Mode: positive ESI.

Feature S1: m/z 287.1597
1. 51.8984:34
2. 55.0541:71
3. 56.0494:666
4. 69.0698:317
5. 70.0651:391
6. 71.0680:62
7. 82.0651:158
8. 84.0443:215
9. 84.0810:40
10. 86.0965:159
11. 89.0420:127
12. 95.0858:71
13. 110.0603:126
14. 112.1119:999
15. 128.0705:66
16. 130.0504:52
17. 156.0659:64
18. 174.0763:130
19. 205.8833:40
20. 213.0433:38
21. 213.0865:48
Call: Composition C13H23N2O5+; not identified further. RT = 2.7 min Collision energy 50.
Peaks:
  55.0541 C4H7+
  56.0494 C3H6N+
  69.0698 C5H9+
  70.0651 C4H8N+
  82.0651 C5H8N+
  84.0443 C4H6NO+
  86.0965 C5H12N+
  95.0858 C7H11+
  110.0603 C6H8NO+
  112.1119 C7H14N+
  128.0705 C6H10NO2+
  130.0504 C5H8NO3+
  156.0659 C7H10NO3+
  174.0763 C7H12NO4+
  213.0865 C9H13N2O4+ (C4H10O lost)

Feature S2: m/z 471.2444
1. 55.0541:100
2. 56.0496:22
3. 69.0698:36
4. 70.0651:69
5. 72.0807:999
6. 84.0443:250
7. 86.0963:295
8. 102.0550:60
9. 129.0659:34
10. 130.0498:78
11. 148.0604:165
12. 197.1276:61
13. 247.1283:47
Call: Composition C21H35N4O8+; not identified further. RT = 2.9 min Collision energy 50.
Peaks:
  55.0541 C4H7+
  70.0651 C4H8N+
  72.0807 C4H10N+
  84.0443 C4H6NO+
  86.0963 C5H12N+
  102.0550 C4H8NO2+
  130.0498 C5H8NO3+
  148.0604 C5H10NO4+
  197.1276 C10H17N2O2+
  247.1283 C10H19N2O5+

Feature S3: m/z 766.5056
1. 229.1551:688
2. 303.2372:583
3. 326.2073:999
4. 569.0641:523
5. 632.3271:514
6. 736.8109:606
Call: No confident match or formula. RT = 2.6 min Collision energy 50.

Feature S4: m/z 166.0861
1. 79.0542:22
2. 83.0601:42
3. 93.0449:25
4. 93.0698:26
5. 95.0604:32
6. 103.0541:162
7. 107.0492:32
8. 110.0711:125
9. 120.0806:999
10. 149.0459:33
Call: Composition C9H12NO2+; not identified further. Possibly formed in the source. RT = 2.8 min Collision energy 50.
Peaks:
  103.0541 C8H7+ (CH5NO2 lost)
  120.0806 C8H10N+ (CH2O2 lost)

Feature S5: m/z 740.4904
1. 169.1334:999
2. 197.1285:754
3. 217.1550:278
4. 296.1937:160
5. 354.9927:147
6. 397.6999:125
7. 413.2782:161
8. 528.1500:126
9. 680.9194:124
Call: No confident match or formula. RT = 2.6 min Collision energy 50.

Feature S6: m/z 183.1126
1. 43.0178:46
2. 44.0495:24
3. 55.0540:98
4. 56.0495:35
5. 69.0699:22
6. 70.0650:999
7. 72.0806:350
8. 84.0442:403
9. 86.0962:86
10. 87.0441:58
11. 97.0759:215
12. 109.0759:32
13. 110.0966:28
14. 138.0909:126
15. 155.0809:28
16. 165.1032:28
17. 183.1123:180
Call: Composition C9H15N2O2+; not identified further. RT = 2.7 min Collision energy 50.
Peaks:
  43.0178 C2H3O+
  55.0540 C4H7+
  70.0650 C4H8N+
  72.0806 C4H10N+
  84.0442 C4H6NO+ (C5H9NO lost)
  86.0962 C5H12N+ (C4H3NO2 lost)
  87.0441 C4H7O2+ (C5H8N2 lost)
  97.0759 C5H9N2+ (C4H6O2 lost)
  138.0909 C8H12NO+ (CH3NO lost)
  183.1123 precursor

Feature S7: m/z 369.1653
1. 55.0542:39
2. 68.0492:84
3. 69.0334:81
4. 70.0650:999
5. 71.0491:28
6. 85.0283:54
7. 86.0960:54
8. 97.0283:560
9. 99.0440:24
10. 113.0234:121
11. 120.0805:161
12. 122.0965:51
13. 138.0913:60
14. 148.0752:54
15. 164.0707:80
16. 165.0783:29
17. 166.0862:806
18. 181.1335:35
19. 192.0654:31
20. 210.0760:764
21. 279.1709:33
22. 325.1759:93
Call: C17H25N2O7+; most likely C17H24N2O7 as [M+H]+. No structure assigned. RT = 2.8 min Collision energy 50.
Peaks:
  68.0492 C4H6N+
  69.0334 C4H5O+
  70.0650 C4H8N+
  85.0283 C4H5O2+
  86.0960 C5H12N+
  97.0283 C5H5O2+
  113.0234 C5H5O3+
  120.0805 C8H10N+
  122.0965 C8H12N+
  138.0913 C8H12NO+
  148.0752 C9H10NO+
  164.0707 C9H10NO2+
  166.0862 C9H12NO2+
  210.0760 C10H12NO4+
  325.1759 C16H25N2O5+ (CO2 lost)

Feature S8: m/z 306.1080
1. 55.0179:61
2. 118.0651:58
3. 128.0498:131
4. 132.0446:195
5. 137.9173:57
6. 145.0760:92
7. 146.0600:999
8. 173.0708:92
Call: C14H16N3O5+; most likely C14H15N3O5 as [M+H]+. No structure assigned. RT = 2.9 min Collision energy 50.
Possible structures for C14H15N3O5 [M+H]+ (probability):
  NC(=O)CC(NC(=O)CC1C(=O)Nc2ccccc21)C(=O)O (in silico): 8%
  O=C(O)CNC(=O)CNC(=O)CC1C(=O)Nc2ccccc21 (in silico): 7%
  none of these: 85%
Peaks:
  55.0179 C3H3O+
  118.0651 C8H8N+
  128.0498 C9H6N+
  132.0446 C8H6NO+
  145.0760 C9H9N2+
  146.0600 C9H8NO+
  173.0708 C10H9N2O+

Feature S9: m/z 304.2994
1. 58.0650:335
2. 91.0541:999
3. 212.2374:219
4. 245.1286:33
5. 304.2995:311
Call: Composition C21H38N+; not identified further. Likely class: Benzene and substituted derivatives. RT = 2.6 min Collision energy 50.
Peaks:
  58.0650 C3H8N+
  91.0541 C7H7+
  212.2374 C14H30N+ (C7H8 lost)
  304.2995 precursor

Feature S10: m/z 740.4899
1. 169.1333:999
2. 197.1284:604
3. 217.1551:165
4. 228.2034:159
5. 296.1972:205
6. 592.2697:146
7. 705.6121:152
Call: Unassigned. RT = 2.5 min Collision energy 50.

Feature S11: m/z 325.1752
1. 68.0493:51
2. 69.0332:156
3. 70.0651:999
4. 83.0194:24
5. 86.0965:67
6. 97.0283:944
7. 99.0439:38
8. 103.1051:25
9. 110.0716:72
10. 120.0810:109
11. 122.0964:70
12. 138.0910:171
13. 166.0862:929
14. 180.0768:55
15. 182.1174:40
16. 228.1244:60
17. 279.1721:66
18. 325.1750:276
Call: C16H25N2O5+; most likely C16H24N2O5 as [M+H]+. No structure assigned. RT = 2.8 min Collision energy 50.
Peaks:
  68.0493 C4H6N+
  69.0332 C4H5O+
  70.0651 C4H8N+
  86.0965 C5H12N+
  97.0283 C5H5O2+
  120.0810 C8H10N+
  122.0964 C8H12N+
  138.0910 C8H12NO+
  166.0862 C9H12NO2+
  325.1750 precursor

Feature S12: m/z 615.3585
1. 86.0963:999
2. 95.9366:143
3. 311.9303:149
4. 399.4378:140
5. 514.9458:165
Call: Unassigned. RT = 2.6 min Collision energy 50.

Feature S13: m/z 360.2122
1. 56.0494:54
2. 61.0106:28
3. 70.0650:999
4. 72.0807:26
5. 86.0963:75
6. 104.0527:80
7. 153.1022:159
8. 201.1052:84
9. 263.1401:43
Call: C16H30N3O6+; most likely C16H29N3O6 as [M+H]+. No structure assigned. RT = 2.8 min Collision energy 50.
Peaks:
  56.0494 C3H6N+
  70.0650 C4H8N+
  86.0963 C5H12N+
  153.1022 C8H13N2O+

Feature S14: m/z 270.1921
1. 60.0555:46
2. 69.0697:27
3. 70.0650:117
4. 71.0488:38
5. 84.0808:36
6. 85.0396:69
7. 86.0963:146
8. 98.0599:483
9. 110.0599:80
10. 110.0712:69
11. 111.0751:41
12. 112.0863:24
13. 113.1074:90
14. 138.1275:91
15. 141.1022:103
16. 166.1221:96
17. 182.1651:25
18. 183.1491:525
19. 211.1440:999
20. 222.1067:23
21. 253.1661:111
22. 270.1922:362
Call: C12H24N5O2+; most likely C12H23N5O2 as [M+H]+. No structure assigned. RT = 2.6 min Collision energy 50.
Possible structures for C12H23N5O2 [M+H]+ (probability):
  cyclo(L-Leu-Arg), CC(C)CC1NC(=O)C(CCCNC(=N)N)NC1=O: 44%
  CCC(C)C1NC(=O)C(CCCNC(=N)N)NC1=O (in silico): 7%
  none of these: 49%
Peaks:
  70.0650 C4H8N+
  85.0396 C3H5N2O+
  86.0963 C5H12N+
  98.0599 C5H8NO+
  110.0599 C6H8NO+
  110.0712 C5H8N3+
  113.1074 C6H13N2+
  138.1275 C9H16N+
  141.1022 C7H13N2O+
  166.1221 C10H16NO+
  183.1491 C10H19N2O+ (C2H5N3O lost)
  211.1440 C11H19N2O2+ (CH5N3 lost)
  253.1661 C12H21N4O2+ (NH3 lost)
  270.1922 precursor

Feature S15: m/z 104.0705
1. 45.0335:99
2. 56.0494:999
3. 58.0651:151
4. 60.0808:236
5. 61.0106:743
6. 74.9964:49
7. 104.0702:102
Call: C4H10NO2+; most likely C4H9NO2 as [M+H]+. No structure assigned. RT = 2.8 min Collision energy 50.
Peaks:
  45.0335 C2H5O+ (C2H5NO lost)
  56.0494 C3H6N+ (CH4O2 lost)
  58.0651 C3H8N+ (CH2O2 lost)
  60.0808 C3H10N+ (CO2 lost)
  104.0702 precursor

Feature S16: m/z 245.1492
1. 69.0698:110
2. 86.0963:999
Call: C11H21N2O4+; most likely C11H20N2O4 as [M+H]+. No structure assigned. RT = 2.7 min Collision energy 50.
Peaks:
  69.0698 C5H9+
  86.0963 C5H12N+

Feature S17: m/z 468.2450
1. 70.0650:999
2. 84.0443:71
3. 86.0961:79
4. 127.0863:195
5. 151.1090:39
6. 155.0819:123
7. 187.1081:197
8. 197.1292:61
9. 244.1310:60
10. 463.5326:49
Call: C21H34N5O7+; most likely C21H33N5O7 as [M+H]+. No structure assigned. RT = 2.7 min Collision energy 50.
Peaks:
  70.0650 C4H8N+
  84.0443 C4H6NO+
  86.0961 C5H12N+
  127.0863 C6H11N2O+
  155.0819 C7H11N2O2+
  187.1081 C8H15N2O3+
  197.1292 C10H17N2O2+

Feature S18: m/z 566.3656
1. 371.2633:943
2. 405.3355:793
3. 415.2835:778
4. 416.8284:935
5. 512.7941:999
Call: Unknown. RT = 2.7 min Collision energy 50.

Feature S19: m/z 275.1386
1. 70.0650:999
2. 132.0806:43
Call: C15H19N2O3+; most likely C15H18N2O3 as [M+H]+. No structure assigned. Likely class: Carboxylic acids and derivatives. RT = 2.6 min Collision energy 50.
Possible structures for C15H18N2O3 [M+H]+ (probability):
  O=C(O)C1Cc2ccccc2CN1C(=O)C1CCCN1: 15%
  none of these: 85%
Peaks:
  70.0650 C4H8N+
  132.0806 C9H10N+

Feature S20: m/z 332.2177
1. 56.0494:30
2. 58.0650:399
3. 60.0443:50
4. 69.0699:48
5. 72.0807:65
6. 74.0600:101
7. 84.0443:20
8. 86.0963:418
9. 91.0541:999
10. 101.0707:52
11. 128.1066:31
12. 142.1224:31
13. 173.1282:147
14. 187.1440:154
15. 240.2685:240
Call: C15H30N3O5+; most likely C15H29N3O5 as [M+H]+. No structure assigned. RT = 2.5 min Collision energy 50.
Possible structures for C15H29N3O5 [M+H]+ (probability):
  Ile-Thr-Val, CCC(C)C(N)C(=O)NC(C(=O)NC(C(=O)O)C(C)C)C(C)O: 50%
  Leu-Thr-Val, CC(C)CC(N)C(=O)NC(C(=O)NC(C(=O)O)C(C)C)C(C)O: 8%
  none of these: 42%
Peaks:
  58.0650 C3H8N+
  60.0443 C2H6NO+
  69.0699 C5H9+
  72.0807 C4H10N+
  74.0600 C3H8NO+
  86.0963 C5H12N+
  91.0541 C7H7+
  101.0707 C4H9N2O+
  173.1282 C8H17N2O2+
  187.1440 C9H19N2O2+

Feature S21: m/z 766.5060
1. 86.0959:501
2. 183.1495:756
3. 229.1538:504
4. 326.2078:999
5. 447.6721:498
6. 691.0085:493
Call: Unassigned. RT = 2.7 min Collision energy 50.

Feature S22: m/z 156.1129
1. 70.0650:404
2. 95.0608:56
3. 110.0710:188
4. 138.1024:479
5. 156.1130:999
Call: C7H14N3O+; most likely C7H13N3O as [M+H]+. No structure assigned. RT = 2.9 min Collision energy 50.
Peaks:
  70.0650 C4H8N+ (C3H6N2O lost)
  95.0608 C5H7N2+ (C2H7NO lost)
  110.0710 C5H8N3+ (C2H6O lost)
  138.1024 C7H12N3+ (H2O lost)
  156.1130 precursor

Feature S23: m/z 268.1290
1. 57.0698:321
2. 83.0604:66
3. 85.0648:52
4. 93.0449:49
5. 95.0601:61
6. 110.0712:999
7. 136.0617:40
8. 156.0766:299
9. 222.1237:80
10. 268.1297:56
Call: C12H18N3O4+; most likely C12H17N3O4 as [M+H]+. No structure assigned. RT = 2.6 min Collision energy 50.
Peaks:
  57.0698 C4H9+
  83.0604 C4H7N2+
  85.0648 C5H9O+
  93.0449 C5H5N2+
  95.0601 C5H7N2+
  110.0712 C5H8N3+
  156.0766 C6H10N3O2+
  222.1237 C11H16N3O2+ (CH2O2 lost)
  268.1297 precursor

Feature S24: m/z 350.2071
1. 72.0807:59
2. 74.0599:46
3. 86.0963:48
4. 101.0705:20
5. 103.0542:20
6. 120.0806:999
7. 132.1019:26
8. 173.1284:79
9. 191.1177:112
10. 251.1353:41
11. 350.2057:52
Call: C18H28N3O4+; most likely C18H27N3O4 as [M+H]+. No structure assigned. RT = 3.0 min Collision energy 50.
Possible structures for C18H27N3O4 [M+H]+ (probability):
  Ala-Phe-Leu, CC(C)CC(NC(=O)C(Cc1ccccc1)NC(=O)C(C)N)C(=O)O: 11%
  Ala-Phe-Ile, CCC(C)C(NC(=O)C(Cc1ccccc1)NC(=O)C(C)N)C(=O)O: 6%
  none of these: 83%
Peaks:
  72.0807 C4H10N+
  74.0599 C3H8NO+
  86.0963 C5H12N+
  120.0806 C8H10N+
  173.1284 C8H17N2O2+
  191.1177 C11H15N2O+
  350.2057 precursor

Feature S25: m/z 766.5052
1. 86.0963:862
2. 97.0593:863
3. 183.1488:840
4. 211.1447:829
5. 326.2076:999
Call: No confident match or formula. RT = 2.7 min Collision energy 50.

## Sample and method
Acquired on: Thermo Orbitrap Exploris 240
Run type: pooled QC
Run details: material: Bacterial cells
Dataset: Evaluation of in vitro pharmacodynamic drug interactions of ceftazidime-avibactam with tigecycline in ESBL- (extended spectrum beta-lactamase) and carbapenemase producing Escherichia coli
